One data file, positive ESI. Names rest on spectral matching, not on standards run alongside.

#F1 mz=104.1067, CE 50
104.1069 100 C5H14NO+ precursor, 60.0808 18 C3H10N+ loss of C2H4O, 58.0654 9 C3H8N+ loss of C2H6O, 55.9215 7, 55.9171 6, 72.9609 6
Interpretation: The ion is C5H14NO+. Confidence 0.95. RT 302 s.

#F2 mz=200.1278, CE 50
200.1283 100 C10H18NO3+ precursor, 182.1180 14 C10H16NO2+ loss of H2O, 95.0497 11 C6H7O+ loss of C4H11NO2, 136.1130 10, 102.9885 7, 131.9978 6
Interpretation: The ion is C10H18NO3+. Confidence 0.98. RT 302 s.
Possible structures for C10H17NO3 [M+H]+ (probability): O=C(O)C1CCC2CCCNC2C1O (15%) | O=C(O)C1CC2C(O)CCCC2CN1 (5%) | other (80%)

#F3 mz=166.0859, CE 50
120.0807 100 C8H10N+ loss of CH2O2, 103.0542 9 C8H7+ loss of CH5NO2, 166.0863 3 C9H12NO2+ precursor, 107.0491 2 C7H7O+ loss of C2H5NO, 131.0491 2 C9H7O+ loss of H2O + NH3, 93.0697 2 C7H9+ loss of C2H3NO2
Interpretation: Phenylalanine, C9H11NO2, [M+H]+, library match (level 2). SMILES NC(Cc1ccccc1)C(=O)O. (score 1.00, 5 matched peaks). RT 303 s.

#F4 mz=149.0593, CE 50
103.0545 100 C8H7+ loss of CH2O2, 93.0700 80 C7H9+ loss of C2O2, 79.0543 51 C6H7+ loss of C3H2O2, 121.0650 47 C8H9O+ loss of CO, 44.0531 42, 76.1068 42
Interpretation: The ion is C9H9O2+. Confidence 1.00. RT 302 s.

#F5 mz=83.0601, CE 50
42.0338 100 C2H4N+ loss of C2H3N, 83.0602 20 C4H7N2+ precursor, 57.8945 2, 46.9512 2
Interpretation: The ion is C4H7N2+. Confidence 0.95. RT 302 s.

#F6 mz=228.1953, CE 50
81.0696 100 C6H9+ loss of C7H17NO2, 95.0856 79 C7H11+ loss of C6H15NO2, 67.0541 68 C5H7+ loss of C8H19NO2, 203.0743 66
Interpretation: The ion is C13H26NO2+. Confidence 1.00. RT 302 s.

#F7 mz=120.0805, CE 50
120.0807 100 C8H10N+ precursor, 103.0541 35 C8H7+ loss of NH3, 93.0698 8 C7H9+ loss of HCN, 91.0542 4 C7H7+ loss of CH3N, 102.0913 2, 42.0338 1 C2H4N+ loss of C6H6, 77.0386 1, 118.0653 1, 54.9485 1
Interpretation: The ion is C8H10N+. Possibly formed in the source. Confidence 1.00. RT 303 s.

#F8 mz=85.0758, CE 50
44.0494 100 C2H6N+ loss of C2H3N, 85.0759 45 C4H9N2+ precursor, 42.0338 32 C2H4N+ loss of C2H5N
Interpretation: The ion is C4H9N2+. Confidence 0.98. RT 302 s.

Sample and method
MS platform: Thermo Orbitrap Exploris 240
Sample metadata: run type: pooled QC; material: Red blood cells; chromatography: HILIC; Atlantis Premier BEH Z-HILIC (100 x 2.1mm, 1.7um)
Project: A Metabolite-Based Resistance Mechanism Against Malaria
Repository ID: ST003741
